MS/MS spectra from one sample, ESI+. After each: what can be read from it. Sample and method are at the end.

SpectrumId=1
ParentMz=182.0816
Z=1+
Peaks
136.076 -- 100 <C8H10NO+>
165.054 -- 62 <C9H9O3+>
95.050 -- 38 <C6H7O+>
119.048 -- 32 <C8H7O+>
123.044 -- 30 <C7H7O2+>
147.045 -- 30 <C9H7O2+>
137.080 -- 23
97.969 -- 19
166.054 -- 18
150.976 -- 16
168.989 -- 13
142.016 -- 13
139.082 -- 13
91.070 -- 13
92.058 -- 12
151.023 -- 11
107.048 -- 10 <C7H7O+>
155.086 -- 10
120.052 -- 10
163.065 -- 10
169.035 -- 10
138.007 -- 10
Composition C9H12NO3+; not identified further. Estimated probability 1.00. Observed at 25 s.
Candidates for C9H11NO3 [M+H]+, with the chance of each: Tyrosine, NC(Cc1ccc(O)cc1)C(=O)O: 0.32 | o-Tyrosine, NC(Cc1ccccc1O)C(=O)O: 0.07 | 3-Hydroxyphenylalanine, NC(Cc1cccc(O)c1)C(=O)O: 0.05 | none of these: 0.56

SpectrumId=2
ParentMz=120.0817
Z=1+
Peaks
120.080 -- 100 <precursor>
103.054 -- 52 <C8H7+>
92.063 -- 13
104.054 -- 10
118.063 -- 5
Composition C8H10N+; not identified further. Estimated probability 0.99. Observed at 37 s.

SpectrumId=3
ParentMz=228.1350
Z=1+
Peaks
211.106 -- 100 <C10H15N2O3+>
141.102 -- 35 <C7H13N2O+>
169.096 -- 23 <C8H13N2O2+>
113.107 -- 16 <C6H13N2+>
212.107 -- 13
113.035 -- 7 <C4H5N2O2+>
96.082 -- 5 <C6H10N+>
145.927 -- 5
128.953 -- 5
181.096 -- 4 <C9H13N2O2+>
117.964 -- 4
194.906 -- 3
98.047 -- 3
175.120 -- 3
168.058 -- 3
145.047 -- 3
129.950 -- 3
118.954 -- 3
143.966 -- 3
114.054 -- 3
99.969 -- 3
149.009 -- 2
Ion C10H18N3O3+, likely [M+H]+ of C10H17N3O3; structure open. Likely class: Carboxylic acids and derivatives. Estimated probability 0.84. Observed at 52 s.
Candidates for C10H17N3O3 [M+H]+, with the chance of each: Cordycedipeptide A, CCC(C)C1NC(=O)C(CC(N)=O)NC1=O: 0.39 | CC(C)CC1NC(=O)C(CC(N)=O)NC1=O: 0.20 | none of these: 0.41

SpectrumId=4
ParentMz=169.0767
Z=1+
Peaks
169.075 -- 100 <precursor>
115.053 -- 19 <C9H7+>
142.063 -- 5
116.057 -- 4
141.054 -- 3
140.048 -- 3 <C10H6N+>
113.036 -- 3
128.047 -- 2
143.057 -- 2
93.061 -- 1
120.081 -- 1
130.154 -- 1
113.106 -- 1
137.027 -- 1
129.055 -- 1
154.054 -- 1
111.989 -- 1
109.064 -- 1
146.991 -- 1
121.089 -- 1
123.078 -- 1
128.022 -- 1
Ion C11H9N2+, likely [M+H]+ of C11H8N2; structure open. Estimated probability 0.94. Observed at 179 s.

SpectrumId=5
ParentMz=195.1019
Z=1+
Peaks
167.069 -- 100 <C9H11O3+>
121.030 -- 45 <C7H5O2+>
168.073 -- 42
149.060 -- 39 <C9H9O2+>
195.102 -- 30 <precursor>
139.039 -- 18 <C7H7O3+>
109.029 -- 16 <C6H5O2+>
179.138 -- 15
96.059 -- 15
148.976 -- 14
141.042 -- 14
169.077 -- 14
111.041 -- 14
140.082 -- 13
160.095 -- 13
154.967 -- 12
123.078 -- 12 <C8H11O+>
108.946 -- 11
122.030 -- 11
152.102 -- 11
130.996 -- 11
95.048 -- 11 <C6H7O+>
Ion C11H15O3+, likely [M+H]+ of C11H14O3; structure open. Estimated probability 0.91. Observed at 475 s.
Candidates for C11H14O3 [M+H]+, with the chance of each: Butyl paraben, CCCCOC(=O)c1ccc(O)cc1: 0.20 | Ethyl 4-ethoxybenzoate, CCOC(=O)c1ccc(OCC)cc1: 0.12 | none of these: 0.68

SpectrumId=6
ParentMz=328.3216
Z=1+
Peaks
310.309 -- 100 <C20H40NO+>
328.320 -- 77 <precursor>
311.312 -- 19
282.278 -- 16 <C18H36NO+>
290.154 -- 14
326.214 -- 13
258.033 -- 11
230.244 -- 11
100.077 -- 11 <C5H10NO+>
223.051 -- 11
161.959 -- 11
298.945 -- 11
166.075 -- 10
280.146 -- 10
201.160 -- 9
280.083 -- 9
286.307 -- 9 <C18H40NO+>
288.979 -- 9
135.999 -- 9
193.944 -- 9
257.068 -- 9
104.072 -- 9 <C4H10NO2+>
Composition C20H42NO2+; not identified further. Estimated probability 0.92. Observed at 559 s.
Candidates for C20H41NO2 [M+H]+, with the chance of each: N,N-Dimethylsphingosine, CCCCCCCCCCCCCC=CC(O)C(CO)N(C)C: 0.06 | none of these: 0.94

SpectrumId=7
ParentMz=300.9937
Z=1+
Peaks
300.992 -- 100 <precursor>
165.978 -- 57 <C7H4NS2+>
166.983 -- 13
135.016 -- 5
122.005 -- 5 <C6H4NS+>
167.971 -- 4
299.195 -- 4
145.100 -- 4
225.044 -- 3
183.984 -- 3
267.003 -- 3
197.948 -- 3 <C7H4NS3+>
269.021 -- 3 <C14H9N2S2+>
268.008 -- 3
224.039 -- 3
265.143 -- 2
169.107 -- 2
157.102 -- 2
164.055 -- 2
119.082 -- 2
276.951 -- 2
285.111 -- 2
Ion C14H9N2S3+, likely [M+H]+ of C14H8N2S3; structure open. Estimated probability 0.92. Observed at 584 s.

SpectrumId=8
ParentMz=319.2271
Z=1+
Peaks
233.154 -- 100 <C15H21O2+>
319.224 -- 99 <precursor>
143.084 -- 30 <C11H11+>
189.126 -- 28 <C13H17O+>
213.164 -- 28 <C16H21+>
301.217 -- 27 <C20H29O2+>
205.159 -- 26 <C14H21O+>
173.101 -- 24
317.202 -- 23
303.231 -- 20
173.131 -- 19 <C13H17+>
234.156 -- 19
107.084 -- 18 <C8H11+>
215.142 -- 18 <C15H19O+>
169.100 -- 17 <C13H13+>
159.079 -- 17 <C11H11O+>
245.151 -- 16 <C16H21O2+>
231.176 -- 16 <C16H23O+>
149.059 -- 13 <C9H9O2+>
233.846 -- 12
185.092 -- 12
145.103 -- 12
Composition C20H31O3+; not identified further. Estimated probability 0.98. Observed at 584 s.

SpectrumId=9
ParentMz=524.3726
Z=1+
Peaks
184.073 -- 100
524.368 -- 69 <precursor>
124.998 -- 13 <C2H6O4P+>
185.075 -- 13
98.989 -- 5
522.307 -- 5
458.253 -- 5
448.209 -- 4
503.205 -- 4
214.990 -- 4
124.109 -- 4
236.964 -- 4
426.313 -- 4 <C24H45NO3P+>
252.153 -- 4
310.998 -- 4
223.920 -- 4
457.260 -- 4
432.876 -- 4
365.966 -- 4
382.964 -- 4
435.243 -- 4
506.384 -- 4
Composition C26H55NO7P+; not identified further. Likely class: Glycerophospholipids. Estimated probability 0.99. Observed at 598 s.

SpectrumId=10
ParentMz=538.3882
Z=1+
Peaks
184.073 -- 100 <C5H15NO4P+>
538.384 -- 68 <precursor>
104.107 -- 25 <C5H14NO+>
322.269 -- 25
497.946 -- 19
124.996 -- 18
481.257 -- 17
536.574 -- 16
475.741 -- 15
520.370 -- 15 <C27H55NO6P+>
495.357 -- 14
518.810 -- 14
282.286 -- 14
502.370 -- 13
190.004 -- 13
459.205 -- 13
536.410 -- 13
501.808 -- 12
508.895 -- 12
442.163 -- 11
324.263 -- 11 <C16H39NO3P+>
365.232 -- 11
lysophosphatidylcholine; LPC 19:0; C27H56NO7P; [M+H]+. Observed at 641 s.

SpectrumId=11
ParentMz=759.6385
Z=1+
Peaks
184.073 -- 100 <C5H15NO4P+>
759.638 -- 18 <precursor>
560.707 -- 13
244.974 -- 12
98.984 -- 12 <H4O4P+>
304.911 -- 12
733.905 -- 11
319.927 -- 10
691.747 -- 10
617.565 -- 10
575.488 -- 10 <C32H68N2O4P+>
327.235 -- 9 <C22H31O2+>
158.969 -- 9
640.304 -- 9
250.938 -- 9
264.263 -- 9
267.104 -- 9
329.238 -- 9
330.948 -- 9
342.915 -- 9
439.342 -- 9
578.504 -- 9
Lipid: SM 38:1;O2 (C43H87N2O6P, [M+H]+). Sum composition; the individual chains are not resolved. Observed at 663 s.

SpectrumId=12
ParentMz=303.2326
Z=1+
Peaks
303.232 -- 100 <precursor>
159.115 -- 20 <C12H15+>
147.116 -- 20 <C11H15+>
193.120 -- 18 <C12H17O2+>
149.134 -- 17
107.087 -- 16 <C8H11+>
175.147 -- 16 <C13H19+>
131.085 -- 15 <C10H11+>
207.139 -- 14 <C13H19O2+>
133.101 -- 13 <C10H13+>
189.163 -- 13 <C14H21+>
267.209 -- 13 <C20H27+>
301.311 -- 11
105.069 -- 11 <C8H9+>
219.135 -- 10 <C14H19O2+>
285.220 -- 10 <C20H29O+>
143.085 -- 10 <C11H11+>
167.100 -- 10
203.181 -- 10 <C15H23+>
201.128 -- 9 <C14H17O+>
119.084 -- 9 <C9H11+>
301.217 -- 9
Composition C20H31O2+; not identified further. Estimated probability 1.00. Observed at 668 s.

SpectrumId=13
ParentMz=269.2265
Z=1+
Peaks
145.101 -- 100 <C11H13+>
269.225 -- 55 <precursor>
143.084 -- 51 <C11H11+>
157.099 -- 31 <C12H13+>
213.162 -- 28 <C16H21+>
185.130 -- 26 <C14H17+>
186.134 -- 24
171.116 -- 21 <C13H15+>
159.116 -- 19 <C12H15+>
156.090 -- 18
183.113 -- 18
173.129 -- 17
142.078 -- 16
199.148 -- 16 <C15H19+>
147.114 -- 14
170.106 -- 14
129.073 -- 14
214.164 -- 13
141.067 -- 13
105.068 -- 12 <C8H9+>
117.066 -- 11
130.078 -- 11
Composition C20H29+; not identified further. Estimated probability 1.00. Observed at 682 s.

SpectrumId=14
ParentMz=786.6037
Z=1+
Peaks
184.073 -- 100
172.115 -- 24
446.997 -- 19
185.077 -- 17
786.606 -- 14 <precursor>
361.084 -- 13
783.090 -- 12
116.051 -- 12 <C8H6N+>
126.008 -- 10
173.115 -- 9 <C9H17O3+>
254.027 -- 8
146.981 -- 8
479.242 -- 8
652.899 -- 8
697.586 -- 8 <C42H82O5P+>
341.299 -- 7
345.951 -- 7
701.523 -- 7 <C43H74O5P+>
742.492 -- 7
125.003 -- 7
684.184 -- 7
162.971 -- 7
Composition C44H85NO8P+; not identified further. Likely class: Glycerophospholipids. Estimated probability 1.00. Observed at 684 s.

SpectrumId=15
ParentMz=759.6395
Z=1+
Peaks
184.073 -- 100
759.637 -- 20 <precursor>
200.943 -- 12
299.848 -- 11
495.356 -- 11 <C24H52N2O6P+>
493.254 -- 11
468.304 -- 10
577.581 -- 10
698.837 -- 10
740.568 -- 10
150.125 -- 9
322.273 -- 9 <C20H36NO2+>
699.753 -- 9
667.051 -- 9
343.188 -- 9
727.740 -- 8
353.308 -- 8
185.084 -- 8
353.967 -- 8
476.284 -- 8
350.214 -- 8
308.899 -- 8
Level 3: SM 38:1;O2 | C43H87N2O6P | [M+H]+. Only the total of carbons and double bonds is known. Observed at 702 s.

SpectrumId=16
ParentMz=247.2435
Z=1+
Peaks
247.242 -- 100 <precursor>
135.115 -- 22 <C10H15+>
107.085 -- 18 <C8H11+>
121.100 -- 17 <C9H13+>
163.149 -- 16 <C12H19+>
149.132 -- 14 <C11H17+>
165.160 -- 13
93.071 -- 12 <C7H9+>
105.066 -- 9
109.099 -- 8
94.076 -- 8
186.125 -- 7
205.197 -- 7 <C15H25+>
115.966 -- 6
108.085 -- 6
97.101 -- 6 <C7H13+>
191.177 -- 5 <C14H23+>
160.982 -- 5
119.086 -- 5 <C9H11+>
137.139 -- 5
164.152 -- 5
117.962 -- 5
Composition C18H31+; not identified further. Estimated probability 0.95. Observed at 714 s.

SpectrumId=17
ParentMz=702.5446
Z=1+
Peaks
561.521 -- 100 <C37H69O3+>
184.074 -- 45
702.540 -- 38 <precursor>
562.526 -- 37
563.537 -- 25
327.230 -- 17
564.567 -- 16
217.100 -- 11
191.138 -- 10
140.148 -- 10
290.093 -- 10
116.057 -- 10
185.076 -- 10
541.858 -- 10
147.116 -- 9 <C11H15+>
266.295 -- 9
618.451 -- 9 <C33H65NO7P+>
699.467 -- 9
354.967 -- 8
378.293 -- 8
268.296 -- 8 <C18H38N+>
308.300 -- 8
Composition C39H77NO7P+; not identified further. Likely class: Glycerophospholipids. Estimated probability 0.92. Observed at 749 s.

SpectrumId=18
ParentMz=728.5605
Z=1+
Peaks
587.537 -- 100 <C39H71O3+>
728.559 -- 83 <precursor>
588.543 -- 56 <C35H75NO3P+>
184.073 -- 52
591.575 -- 39 <C39H75O3+>
726.529 -- 36
589.545 -- 34
399.186 -- 27
725.528 -- 19
172.112 -- 16 <C12H14N+>
449.311 -- 15
590.557 -- 13
367.117 -- 13
97.103 -- 12
123.120 -- 12
441.293 -- 12 <C21H46O7P+>
443.303 -- 12
314.324 -- 11
448.420 -- 11
510.103 -- 11
442.314 -- 11
149.135 -- 11
Best ion formula, uncertain: C41H79NO7P+. Likely class: Glycerophospholipids. Estimated probability 0.87. Observed at 757 s.

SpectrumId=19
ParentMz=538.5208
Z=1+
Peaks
282.279 -- 100 <C18H36NO+>
300.290 -- 48 <C18H38NO2+>
283.281 -- 29
536.575 -- 22
301.293 -- 12
538.524 -- 8 <precursor>
284.292 -- 8 <C18H38NO+>
172.113 -- 7
254.248 -- 7 <C16H32NO+>
310.312 -- 4
536.415 -- 3
109.100 -- 3
123.118 -- 3
536.477 -- 3
285.286 -- 3
197.122 -- 3
517.321 -- 3
255.240 -- 3
474.107 -- 3
102.090 -- 3
302.285 -- 3
473.100 -- 2
Ion C34H68NO3+, likely [M+H]+ of C34H67NO3; structure open. Estimated probability 0.91. Observed at 809 s.
Candidates for C34H67NO3 [M+H]+, with the chance of each: 2-(hexadecanoylamino)ethyl hexadecanoate, CCCCCCCCCCCCCCCC(=O)NCCOC(=O)CCCCCCCCCCCCCCC: 0.24 | N-hexadecanoyl-N-(2-hydroxyethyl)hexadecanamide, CCCCCCCCCCCCCCCC(=O)N(CCO)C(=O)CCCCCCCCCCCCCCC: 0.06 | none of these: 0.70

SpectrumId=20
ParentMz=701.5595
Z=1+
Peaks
184.074 -- 100
563.537 -- 59
150.127 -- 51 <C10H16N+>
701.566 -- 25 <precursor>
465.336 -- 19 <C24H50O6P+>
409.311 -- 16
164.143 -- 16 <C11H18N+>
430.913 -- 15
333.197 -- 14
463.354 -- 13 <C25H52O5P+>
158.972 -- 12
275.926 -- 11
141.163 -- 11 <C10H21+>
561.496 -- 11
698.985 -- 11
699.585 -- 10
218.927 -- 10
698.494 -- 10
699.538 -- 10
135.001 -- 10
333.375 -- 10
186.081 -- 10
Fragments are those of a sphingomyelin. Mass fits SM 34:2;O2, C39H77N2O6P, as [M+H]+. Sum composition; the individual chains are not resolved. Observed at 813 s.

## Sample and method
Source given for the study: mixed oral bacterial isolates
MS platform: maXis
Preparation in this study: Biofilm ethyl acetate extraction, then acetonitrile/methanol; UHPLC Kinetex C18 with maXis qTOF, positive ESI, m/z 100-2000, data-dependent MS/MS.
Run details: material: biofilm extract
Dataset: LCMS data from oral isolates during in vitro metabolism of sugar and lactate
